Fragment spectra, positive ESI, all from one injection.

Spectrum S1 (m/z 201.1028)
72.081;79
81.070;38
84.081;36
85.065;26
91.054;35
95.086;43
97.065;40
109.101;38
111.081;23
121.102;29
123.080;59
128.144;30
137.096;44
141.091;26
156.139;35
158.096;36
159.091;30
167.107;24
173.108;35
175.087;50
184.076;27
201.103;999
Ion C12H13N2O+; neutral C12H12N2O, RDBE 8; structure open. RT 3.2 min.
Fragment ions: 81.070 C6H9+ (C6H4N2O lost) | 85.065 C5H9O+ (C7H4N2 lost) | 91.054 C7H7+ (C5H6N2O lost) | 97.065 C6H9O+ (C6H4N2 lost) | 123.080 C8H11O+ (C4H2N2 lost) | 158.096 C11H12N+ (HNCO lost) | 159.091 C10H11N2+ (C2H2O lost) | 173.108 C11H13N2+ (CO lost) | 175.087 C10H11N2O+ (C2H2 lost) | 184.076 C12H10NO+ (NH3 lost) | 201.103 C12H13N2O+ precursor

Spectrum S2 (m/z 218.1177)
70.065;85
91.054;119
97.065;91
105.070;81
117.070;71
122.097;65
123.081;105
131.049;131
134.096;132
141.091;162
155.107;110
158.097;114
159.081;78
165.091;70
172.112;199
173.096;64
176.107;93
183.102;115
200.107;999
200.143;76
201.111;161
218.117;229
C13H16NO2+; most likely C13H15NO2 as [M+H]+. No structure assigned. (p = 0.97). RT 3.3 min.
Fragment ions: 70.065 C4H8N+ (C9H8O2 lost) | 91.054 C7H7+ (C6H9NO2 lost) | 97.065 C6H9O+ (C7H7NO lost) | 105.070 C8H9+ (C5H7NO2 lost) | 117.070 C9H9+ (C4H7NO2 lost) | 122.097 C8H12N+ (C5H4O2 lost) | 123.081 C8H11O+ (C5H5NO lost) | 131.049 C9H7O+ (C4H9NO lost) | 134.096 C9H12N+ (C4H4O2 lost) | 141.091 C8H13O2+ (C5H3N lost) | 158.097 C11H12N+ (C2H4O2 lost) | 159.081 C11H11O+ (C2H5NO lost) | 165.091 C10H13O2+ (C3H3N lost) | 172.112 C12H14N+ (CH2O2 lost) | 173.096 C12H13O+ (CH3NO lost) | 176.107 C11H14NO+ (C2H2O lost) | 200.107 C13H14NO+ (H2O lost) | 218.117 C13H16NO2+ precursor

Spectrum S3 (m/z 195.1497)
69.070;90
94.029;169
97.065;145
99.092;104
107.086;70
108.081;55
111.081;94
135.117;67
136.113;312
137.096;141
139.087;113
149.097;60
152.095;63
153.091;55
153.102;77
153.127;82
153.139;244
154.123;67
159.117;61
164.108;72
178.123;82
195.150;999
Best ion formula, uncertain: C11H19N2O+. (p = 0.84). RT 3.3 min.
Fragment ions: 69.070 C5H9+ (C6H10N2O lost) | 94.029 C5H4NO+ (C6H15N lost) | 97.065 C6H9O+ (C5H10N2 lost) | 99.092 C5H11N2+ (C6H8O lost) | 107.086 C8H11+ (C3H8N2O lost) | 108.081 C7H10N+ (C4H9NO lost) | 111.081 C7H11O+ (C4H8N2 lost) | 135.117 C10H15+ (CH4N2O lost) | 136.113 C9H14N+ (C2H5NO lost) | 137.096 C9H13O+ (C2H6N2 lost) | 139.087 C7H11N2O+ (C4H8 lost) | 149.097 C10H13O+ (CH6N2 lost) | 152.095 C8H12N2O+• | 153.102 C8H13N2O+ (C3H6 lost) | 153.127 C10H17O+ (CH2N2 lost) | 153.139 C9H17N2+ (C2H2O lost) | 154.123 C9H16NO+ (C2H3N lost) | 164.108 C10H14NO+ (CH5N lost) | 178.123 C11H16NO+ (NH3 lost) | 195.150 C11H19N2O+ precursor

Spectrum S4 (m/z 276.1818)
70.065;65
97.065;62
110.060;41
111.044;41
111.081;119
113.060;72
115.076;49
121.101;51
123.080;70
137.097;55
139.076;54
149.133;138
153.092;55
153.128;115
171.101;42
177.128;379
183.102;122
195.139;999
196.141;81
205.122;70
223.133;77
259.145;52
C13H26NO5+; most likely C13H22O5 as [M+NH4]+. No structure assigned. (p = 0.97). RT 3.3 min.
Fragment ions: 97.065 C6H9O+ (C7H17NO4 lost) | 111.044 C6H7O2+ (C7H19NO3 lost) | 111.081 C7H11O+ (C6H15NO4 lost) | 113.060 C6H9O2+ (C7H17NO3 lost) | 115.076 C6H11O2+ (C7H15NO3 lost) | 121.101 C9H13+ (C4H13NO5 lost) | 123.080 C8H11O+ (C5H15NO4 lost) | 137.097 C9H13O+ (C4H13NO4 lost) | 139.076 C8H11O2+ (C5H15NO3 lost) | 149.133 C11H17+ (C2H9NO5 lost) | 153.128 C10H17O+ (C3H9NO4 lost) | 171.101 C9H15O3+ (C4H11NO2 lost) | 177.128 C12H17O+ (CH9NO4 lost) | 183.102 C10H15O3+ (C3H11NO2 lost) | 195.139 C12H19O2+ (CH7NO3 lost) | 205.122 C13H17O2+ (H9NO3 lost) | 223.133 C13H19O3+ (2 H2O + NH3 lost)

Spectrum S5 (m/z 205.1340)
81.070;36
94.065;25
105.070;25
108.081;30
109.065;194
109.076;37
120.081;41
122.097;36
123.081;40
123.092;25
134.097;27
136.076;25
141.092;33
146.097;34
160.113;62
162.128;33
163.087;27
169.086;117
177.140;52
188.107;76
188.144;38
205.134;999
Ion formula C12H17N2O+; adduct and structure open. (p = 0.97). RT 3.3 min.
Fragment ions: 81.070 C6H9+ (C6H8N2O lost) | 94.065 C6H8N+ (C6H9NO lost) | 105.070 C8H9+ (C4H8N2O lost) | 108.081 C7H10N+ (C5H7NO lost) | 109.065 C7H9O+ (C5H8N2 lost) | 109.076 C6H9N2+ (C6H8O lost) | 120.081 C8H10N+ (C4H7NO lost) | 122.097 C8H12N+ (C4H5NO lost) | 123.081 C8H11O+ (C4H6N2 lost) | 123.092 C7H11N2+ (C5H6O lost) | 134.097 C9H12N+ (C3H5NO lost) | 136.076 C8H10NO+ (C4H7N lost) | 146.097 C10H12N+ (C2H5NO lost) | 160.113 C11H14N+ (CH3NO lost) | 162.128 C11H16N+ (HNCO lost) | 163.087 C9H11N2O+ (C3H6 lost) | 177.140 C11H17N2+ (CO lost) | 188.107 C12H14NO+ (NH3 lost) | 205.134 C12H17N2O+ precursor

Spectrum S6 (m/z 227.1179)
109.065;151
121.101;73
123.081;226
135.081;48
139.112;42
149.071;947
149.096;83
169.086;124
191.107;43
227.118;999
Ion formula C14H15N2O+; adduct and structure open. (p = 0.92). RT 3.3 min.
Fragment ions: 109.065 C7H9O+ (C7H6N2 lost) | 123.081 C8H11O+ (C6H4N2 lost) | 135.081 C9H11O+ (C5H4N2 lost) | 149.071 C8H9N2O+ (C6H6 lost) | 149.096 C10H13O+ (C4H2N2 lost) | 227.118 C14H15N2O+ precursor

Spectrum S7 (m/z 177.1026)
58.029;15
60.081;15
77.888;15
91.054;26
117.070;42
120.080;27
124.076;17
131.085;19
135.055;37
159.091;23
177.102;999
Ion formula C10H13N2O+; adduct and structure open. (p = 0.97). RT 3.4 min.
Fragment ions: 58.029 C2H4NO+ (C8H9N lost) | 91.054 C7H7+ (C3H6N2O lost) | 117.070 C9H9+ (CH4N2O lost) | 120.080 C8H10N+ (C2H3NO lost) | 124.076 C7H10NO+ (C3H3N lost) | 135.055 C7H7N2O+ (C3H6 lost) | 177.102 C10H13N2O+ precursor

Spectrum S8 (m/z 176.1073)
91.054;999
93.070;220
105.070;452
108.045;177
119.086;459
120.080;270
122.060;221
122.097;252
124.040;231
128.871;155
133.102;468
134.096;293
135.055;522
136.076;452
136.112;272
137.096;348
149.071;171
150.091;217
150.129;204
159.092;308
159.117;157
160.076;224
Ion formula C11H14NO+; adduct and structure open. (p = 0.98). RT 3.4 min.
Fragment ions: 91.054 C7H7+ (C4H7NO lost) | 93.070 C7H9+ (C4H5NO lost) | 105.070 C8H9+ (C3H5NO lost) | 108.045 C6H6NO+ (C5H8 lost) | 119.086 C9H11+ (C2H3NO lost) | 120.080 C8H10N+ (C3H4O lost) | 122.060 C7H8NO+ (C4H6 lost) | 122.097 C8H12N+ (C3H2O lost) | 133.102 C10H13+ (HNCO lost) | 134.096 C9H12N+ (C2H2O lost) | 136.076 C8H10NO+ (C3H4 lost) | 137.096 C9H13O+ (C2HN lost) | 150.091 C9H12NO+ (C2H2 lost) | 160.076 C10H10NO+ (CH4 lost)

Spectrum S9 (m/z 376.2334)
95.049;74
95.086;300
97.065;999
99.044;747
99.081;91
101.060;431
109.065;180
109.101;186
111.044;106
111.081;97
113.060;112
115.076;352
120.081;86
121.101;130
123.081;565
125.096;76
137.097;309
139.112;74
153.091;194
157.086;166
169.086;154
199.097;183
C18H34NO7+; most likely C18H30O7 as [M+NH4]+. No structure assigned. (p = 0.94). RT 3.4 min.
Fragment ions: 95.049 C6H7O+ | 95.086 C7H11+ | 97.065 C6H9O+ | 99.044 C5H7O2+ | 99.081 C6H11O+ | 101.060 C5H9O2+ | 109.065 C7H9O+ | 109.101 C8H13+ | 111.044 C6H7O2+ | 111.081 C7H11O+ | 113.060 C6H9O2+ | 115.076 C6H11O2+ | 121.101 C9H13+ | 123.081 C8H11O+ | 125.096 C8H13O+ | 137.097 C9H13O+ | 139.112 C9H15O+ | 153.091 C9H13O2+ | 157.086 C8H13O3+ | 169.086 C9H13O3+ | 199.097 C10H15O4+ (C8H19NO3 lost)

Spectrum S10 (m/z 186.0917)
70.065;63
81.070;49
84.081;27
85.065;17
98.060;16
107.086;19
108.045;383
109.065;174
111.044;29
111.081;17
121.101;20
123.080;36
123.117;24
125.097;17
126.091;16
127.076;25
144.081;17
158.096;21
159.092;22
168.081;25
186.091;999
Ion formula C12H12NO+; adduct and structure open. (p = 1.00). RT 3.4 min.
Fragment ions: 70.065 C4H8N+ (C8H4O lost) | 81.070 C6H9+ (C6H3NO lost) | 98.060 C5H8NO+ (C7H4 lost) | 108.045 C6H6NO+ (C6H6 lost) | 109.065 C7H9O+ (C5H3N lost) | 144.081 C10H10N+ (C2H2O lost) | 158.096 C11H12N+ (CO lost) | 168.081 C12H10N+ (H2O lost) | 186.091 C12H12NO+ precursor

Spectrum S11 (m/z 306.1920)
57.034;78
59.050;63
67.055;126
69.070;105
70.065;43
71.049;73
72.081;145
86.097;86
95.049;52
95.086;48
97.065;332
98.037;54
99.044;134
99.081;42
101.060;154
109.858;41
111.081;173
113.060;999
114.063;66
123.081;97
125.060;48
C14H28NO6+; most likely C14H24O6 as [M+NH4]+. No structure assigned. (p = 0.94). RT 3.4 min.
Fragment ions: 57.034 C3H5O+ | 59.050 C3H7O+ | 67.055 C5H7+ | 69.070 C5H9+ | 71.049 C4H7O+ | 95.049 C6H7O+ | 95.086 C7H11+ | 97.065 C6H9O+ | 99.044 C5H7O2+ | 99.081 C6H11O+ | 101.060 C5H9O2+ | 111.081 C7H11O+ (C7H17NO5 lost) | 113.060 C6H9O2+ (C8H19NO4 lost) | 123.081 C8H11O+ (C6H17NO5 lost) | 125.060 C7H9O2+ (C7H19NO4 lost)

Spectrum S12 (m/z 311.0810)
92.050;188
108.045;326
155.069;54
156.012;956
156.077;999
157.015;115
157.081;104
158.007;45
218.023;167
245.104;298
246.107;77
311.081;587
Sulfadimethoxine, C12H14N4O4S, [M+H]+, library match (level 2). SMILES COc1cc(NS(=O)(=O)c2ccc(N)cc2)nc(OC)n1 Could also be Sulfadoxine (COc1ncnc(NS(=O)(=O)c2ccc(N)cc2)c1OC). Belongs to Benzenoids > Benzene and substituted derivatives. RT 3.4 min.
Fragment ions: 92.050 C6H6N+ | 108.045 C6H6NO+ | 156.012 C6H6NO2S+ (C6H9N3O2 lost) | 156.077 C6H10N3O2+ (C6H5NO2S lost) | 218.023 C6H8N3O4S+ (C6H7N lost) | 245.104 C12H13N4O2+ (H2O2S lost) | 311.081 C12H15N4O4S+ precursor

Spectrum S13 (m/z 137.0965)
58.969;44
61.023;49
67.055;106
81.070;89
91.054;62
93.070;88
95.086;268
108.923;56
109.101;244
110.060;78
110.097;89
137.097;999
Ion formula C9H13O+; adduct and structure open. (p = 1.00). RT 3.4 min.
Possible structures for C9H12O [M+H]+ (probability): 4-Ethyl-2-methylphenol, CCc1ccc(O)c(C)c1 (5%) | 2-Ethyl-6-methylphenol, CCc1cccc(C)c1O (4%) | Cc1ccc(C(C)O)cc1 (4%) | 2-Ethyl-4-methylphenol, CCc1cc(C)ccc1O (3%) | something else (84%)
Fragment ions: 67.055 C5H7+ (C4H6O lost) | 81.070 C6H9+ (C3H4O lost) | 91.054 C7H7+ (C2H6O lost) | 93.070 C7H9+ (C2H4O lost) | 95.086 C7H11+ (C2H2O lost) | 109.101 C8H13+ (CO lost) | 137.097 C9H13O+ precursor

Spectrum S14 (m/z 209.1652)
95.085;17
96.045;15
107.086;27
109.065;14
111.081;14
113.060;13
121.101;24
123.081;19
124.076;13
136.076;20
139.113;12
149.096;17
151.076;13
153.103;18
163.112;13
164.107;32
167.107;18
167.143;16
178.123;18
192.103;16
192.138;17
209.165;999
Best ion formula, uncertain: C12H21N2O+. (p = 0.82). RT 3.5 min.
Fragment ions: 95.085 C7H11+ (C5H10N2O lost) | 96.045 C5H6NO+ (C7H15N lost) | 107.086 C8H11+ (C4H10N2O lost) | 109.065 C7H9O+ (C5H12N2 lost) | 111.081 C7H11O+ (C5H10N2 lost) | 121.101 C9H13+ (C3H8N2O lost) | 123.081 C8H11O+ (C4H10N2 lost) | 124.076 C7H10NO+ (C5H11N lost) | 136.076 C8H10NO+ (C4H11N lost) | 139.113 C9H15O+ (C3H6N2 lost) | 149.096 C10H13O+ (C2H8N2 lost) | 153.103 C8H13N2O+ (C4H8 lost) | 163.112 C11H15O+ (CH6N2 lost) | 164.107 C10H14NO+ (C2H7N lost) | 167.143 C11H19O+ (CH2N2 lost) | 178.123 C11H16NO+ (CH5N lost) | 192.138 C12H18NO+ (NH3 lost) | 209.165 C12H21N2O+ precursor

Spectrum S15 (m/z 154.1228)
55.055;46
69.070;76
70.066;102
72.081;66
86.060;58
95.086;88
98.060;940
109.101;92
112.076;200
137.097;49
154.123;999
Ion formula C9H16NO+; adduct and structure open. (p = 1.00). RT 3.5 min.
Fragment ions: 55.055 C4H7+ (C5H9NO lost) | 69.070 C5H9+ (C4H7NO lost) | 70.066 C4H8N+ (C5H8O lost) | 72.081 C4H10N+ (C5H6O lost) | 86.060 C4H8NO+ (C5H8 lost) | 95.086 C7H11+ (C2H5NO lost) | 98.060 C5H8NO+ (C4H8 lost) | 109.101 C8H13+ (CH3NO lost) | 112.076 C6H10NO+ (C3H6 lost) | 137.097 C9H13O+ (NH3 lost) | 154.123 C9H16NO+ precursor

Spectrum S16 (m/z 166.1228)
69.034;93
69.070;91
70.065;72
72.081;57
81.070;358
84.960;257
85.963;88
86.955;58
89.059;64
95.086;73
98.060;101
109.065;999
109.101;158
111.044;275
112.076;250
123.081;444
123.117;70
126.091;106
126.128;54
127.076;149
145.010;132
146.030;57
Ion formula C10H16NO+; adduct and structure open. (p = 0.99). RT 3.5 min.
Fragment ions: 69.034 C4H5O+ (C6H11N lost) | 69.070 C5H9+ (C5H7NO lost) | 70.065 C4H8N+ (C6H8O lost) | 72.081 C4H10N+ (C6H6O lost) | 81.070 C6H9+ (C4H7NO lost) | 95.086 C7H11+ (C3H5NO lost) | 98.060 C5H8NO+ (C5H8 lost) | 109.065 C7H9O+ (C3H7N lost) | 109.101 C8H13+ (C2H3NO lost) | 112.076 C6H10NO+ (C4H6 lost) | 123.081 C8H11O+ (C2H5N lost) | 123.117 C9H15+ (HNCO lost) | 126.091 C7H12NO+ (C3H4 lost)

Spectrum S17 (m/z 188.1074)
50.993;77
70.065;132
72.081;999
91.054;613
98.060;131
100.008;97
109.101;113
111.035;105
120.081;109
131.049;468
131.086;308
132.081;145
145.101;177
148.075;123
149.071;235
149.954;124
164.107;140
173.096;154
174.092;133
Ion formula C12H14NO+; adduct and structure open. (p = 0.99). RT 3.5 min.
Fragment ions: 70.065 C4H8N+ (C8H6O lost) | 72.081 C4H10N+ (C8H4O lost) | 91.054 C7H7+ (C5H7NO lost) | 98.060 C5H8NO+ (C7H6 lost) | 120.081 C8H10N+ (C4H4O lost) | 131.049 C9H7O+ (C3H7N lost) | 131.086 C10H11+ (C2H3NO lost) | 132.081 C9H10N+ (C3H4O lost) | 145.101 C11H13+ (HNCO lost) | 148.075 C9H10NO+ (C3H4 lost) | 174.092 C11H12NO+ (CH2 lost)

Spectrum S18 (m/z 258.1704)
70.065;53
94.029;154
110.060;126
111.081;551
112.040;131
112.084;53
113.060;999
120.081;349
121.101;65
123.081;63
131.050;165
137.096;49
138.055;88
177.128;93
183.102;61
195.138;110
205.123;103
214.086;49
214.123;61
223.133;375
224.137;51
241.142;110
Ion formula C13H24NO4+; adduct and structure open. (p = 1.00). RT 3.5 min.
Fragment ions: 111.081 C7H11O+ (C6H13NO3 lost) | 113.060 C6H9O2+ (C7H15NO2 lost) | 121.101 C9H13+ (C4H11NO4 lost) | 123.081 C8H11O+ (C5H13NO3 lost) | 131.050 C9H7O+ (C4H17NO3 lost) | 137.096 C9H13O+ (C4H11NO3 lost) | 177.128 C12H17O+ (CH7NO3 lost) | 183.102 C10H15O3+ (C3H9NO lost) | 195.138 C12H19O2+ (CH5NO2 lost) | 205.123 C13H17O2+ (2 H2O + NH3 lost) | 223.133 C13H19O3+ (H2O + NH3 lost)

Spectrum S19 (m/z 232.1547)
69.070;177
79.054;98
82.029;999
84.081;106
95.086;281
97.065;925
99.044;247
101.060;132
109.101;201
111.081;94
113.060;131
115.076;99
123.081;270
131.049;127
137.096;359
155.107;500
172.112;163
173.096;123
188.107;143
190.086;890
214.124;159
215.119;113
Ion formula C11H22NO4+; adduct and structure open. (p = 1.00). RT 3.5 min.
Fragment ions: 69.070 C5H9+ (C6H13NO4 lost) | 79.054 C6H7+ (C5H15NO4 lost) | 95.086 C7H11+ (C4H11NO4 lost) | 97.065 C6H9O+ (C5H13NO3 lost) | 99.044 C5H7O2+ (C6H15NO2 lost) | 101.060 C5H9O2+ (C6H13NO2 lost) | 109.101 C8H13+ (C3H9NO4 lost) | 111.081 C7H11O+ (C4H11NO3 lost) | 113.060 C6H9O2+ (C5H13NO2 lost) | 115.076 C6H11O2+ (C5H11NO2 lost) | 123.081 C8H11O+ (C3H11NO3 lost) | 137.096 C9H13O+ (C2H9NO3 lost) | 155.107 C9H15O2+ (C2H7NO2 lost)

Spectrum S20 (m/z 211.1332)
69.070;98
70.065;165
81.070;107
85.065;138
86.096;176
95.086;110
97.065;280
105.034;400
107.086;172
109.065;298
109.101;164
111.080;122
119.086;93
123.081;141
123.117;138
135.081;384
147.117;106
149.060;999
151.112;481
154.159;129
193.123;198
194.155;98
Formula only (level 4): ion C12H19O3+; adduct uncertain. RT 3.5 min.
Fragment ions: 69.070 C5H9+ (C7H10O3 lost) | 81.070 C6H9+ (C6H10O3 lost) | 85.065 C5H9O+ (C7H10O2 lost) | 95.086 C7H11+ (C5H8O3 lost) | 97.065 C6H9O+ (C6H10O2 lost) | 105.034 C7H5O+ (C5H14O2 lost) | 107.086 C8H11+ (C4H8O3 lost) | 109.065 C7H9O+ (C5H10O2 lost) | 109.101 C8H13+ (C4H6O3 lost) | 111.080 C7H11O+ (C5H8O2 lost) | 119.086 C9H11+ (C3H8O3 lost) | 123.081 C8H11O+ (C4H8O2 lost) | 123.117 C9H15+ (C3H4O3 lost) | 135.081 C9H11O+ (C3H8O2 lost) | 147.117 C11H15+ (CH2O2 + H2O lost) | 149.060 C9H9O2+ (C3H10O lost) | 151.112 C10H15O+ (C2H4O2 lost) | 193.123 C12H17O2+ (H2O lost)

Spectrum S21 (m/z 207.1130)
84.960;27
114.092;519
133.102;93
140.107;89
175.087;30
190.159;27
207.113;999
Ion formula C11H15N2O2+; adduct and structure open. (p = 0.99). RT 3.6 min.
Possible structures for C11H16N2O3 [M+H-H2O]+ (probability): COC1CC(CO)N(C(=O)c2ccc[nH]2)C1 (21%) | something else (79%)
Fragment ions: 114.092 C6H12NO+ (C5H3NO lost) | 133.102 C10H13+ (CH2N2O2 lost) | 140.107 C8H14NO+ (C3HNO lost) | 175.087 C10H11N2O+ (CH4O lost) | 207.113 C11H15N2O2+ precursor

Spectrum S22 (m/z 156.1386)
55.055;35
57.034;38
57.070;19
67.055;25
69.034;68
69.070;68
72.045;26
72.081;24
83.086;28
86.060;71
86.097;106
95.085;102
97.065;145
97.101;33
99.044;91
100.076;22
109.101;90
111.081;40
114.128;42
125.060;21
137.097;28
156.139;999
C9H18NO+; most likely C9H17NO as [M+H]+. No structure assigned. (p = 0.94). RT 3.6 min.
Fragment ions: 55.055 C4H7+ (C5H11NO lost) | 57.034 C3H5O+ (C6H13N lost) | 57.070 C4H9+ (C5H9NO lost) | 67.055 C5H7+ (C4H11NO lost) | 69.034 C4H5O+ (C5H13N lost) | 69.070 C5H9+ (C4H9NO lost) | 72.045 C3H6NO+ (C6H12 lost) | 72.081 C4H10N+ (C5H8O lost) | 83.086 C6H11+ (C3H7NO lost) | 86.060 C4H8NO+ (C5H10 lost) | 86.097 C5H12N+ (C4H6O lost) | 95.085 C7H11+ (C2H7NO lost) | 97.065 C6H9O+ (C3H9N lost) | 97.101 C7H13+ (C2H5NO lost) | 100.076 C5H10NO+ (C4H8 lost) | 109.101 C8H13+ (CH5NO lost) | 111.081 C7H11O+ (C2H7N lost) | 114.128 C7H16N+ (C2H2O lost) | 156.139 C9H18NO+ precursor

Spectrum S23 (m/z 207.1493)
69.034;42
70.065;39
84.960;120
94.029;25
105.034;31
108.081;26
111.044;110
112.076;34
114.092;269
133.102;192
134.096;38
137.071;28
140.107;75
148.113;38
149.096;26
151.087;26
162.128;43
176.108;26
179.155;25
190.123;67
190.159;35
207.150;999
Ion formula C12H19N2O+; adduct and structure open. (p = 0.97). RT 3.6 min.
Fragment ions: 69.034 C4H5O+ (C8H14N2 lost) | 70.065 C4H8N+ (C8H11NO lost) | 94.029 C5H4NO+ (C7H15N lost) | 105.034 C7H5O+ (C5H14N2 lost) | 108.081 C7H10N+ (C5H9NO lost) | 112.076 C6H10NO+ (C6H9N lost) | 114.092 C6H12NO+ (C6H7N lost) | 133.102 C10H13+ (C2H6N2O lost) | 134.096 C9H12N+ (C3H7NO lost) | 137.071 C7H9N2O+ (C5H10 lost) | 140.107 C8H14NO+ (C4H5N lost) | 148.113 C10H14N+ (C2H5NO lost) | 149.096 C10H13O+ (C2H6N2 lost) | 151.087 C8H11N2O+ (C4H8 lost) | 162.128 C11H16N+ (CH3NO lost) | 176.108 C11H14NO+ (CH5N lost) | 179.155 C11H19N2+ (CO lost) | 190.123 C12H16NO+ (NH3 lost) | 207.150 C12H19N2O+ precursor

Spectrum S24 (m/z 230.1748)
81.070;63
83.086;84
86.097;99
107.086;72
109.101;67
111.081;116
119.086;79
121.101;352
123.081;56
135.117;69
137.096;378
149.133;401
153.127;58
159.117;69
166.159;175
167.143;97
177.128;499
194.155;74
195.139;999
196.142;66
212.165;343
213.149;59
Ion formula C12H24NO3+; adduct and structure open. (p = 1.00). RT 3.6 min.
Fragment ions: 81.070 C6H9+ (C6H15NO3 lost) | 83.086 C6H11+ (C6H13NO3 lost) | 107.086 C8H11+ (C4H13NO3 lost) | 109.101 C8H13+ (C4H11NO3 lost) | 111.081 C7H11O+ (C5H13NO2 lost) | 119.086 C9H11+ (C3H13NO3 lost) | 121.101 C9H13+ (C3H11NO3 lost) | 123.081 C8H11O+ (C4H13NO2 lost) | 135.117 C10H15+ (C2H9NO3 lost) | 137.096 C9H13O+ (C3H11NO2 lost) | 149.133 C11H17+ (CH7NO3 lost) | 153.127 C10H17O+ (C2H7NO2 lost) | 159.117 C12H15+ (H9NO3 lost) | 166.159 C11H20N+ (CH2O2 + H2O lost) | 167.143 C11H19O+ (CH5NO2 lost) | 177.128 C12H17O+ (2 H2O + NH3 lost) | 194.155 C12H20NO+ (2 H2O lost) | 195.139 C12H19O2+ (H2O + NH3 lost) | 212.165 C12H22NO2+ (H2O lost) | 213.149 C12H21O3+ (NH3 lost)

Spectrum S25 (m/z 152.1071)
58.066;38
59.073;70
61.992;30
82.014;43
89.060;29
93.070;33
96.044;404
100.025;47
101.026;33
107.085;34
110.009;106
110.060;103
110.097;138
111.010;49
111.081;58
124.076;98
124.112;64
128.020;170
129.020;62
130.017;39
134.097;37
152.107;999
Ion formula C9H14NO+; adduct and structure open. (p = 0.99). RT 3.6 min.
Fragment ions: 58.066 C3H8N+ (C6H6O lost) | 93.070 C7H9+ (C2H5NO lost) | 96.044 C5H6NO+ (C4H8 lost) | 107.085 C8H11+ (CH3NO lost) | 110.060 C6H8NO+ (C3H6 lost) | 110.097 C7H12N+ (C2H2O lost) | 111.081 C7H11O+ (C2H3N lost) | 124.076 C7H10NO+ (C2H4 lost) | 124.112 C8H14N+ (CO lost) | 134.097 C9H12N+ (H2O lost) | 152.107 C9H14NO+ precursor

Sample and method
Organism: Homo sapiens
Mass spectrometer: Q Exactive
Method: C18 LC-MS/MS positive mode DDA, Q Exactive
Material: tooth crown (enamel and dentin)
Treatment: hydrogen peroxide bleaching
Title: phase 3 300 human teeth samples
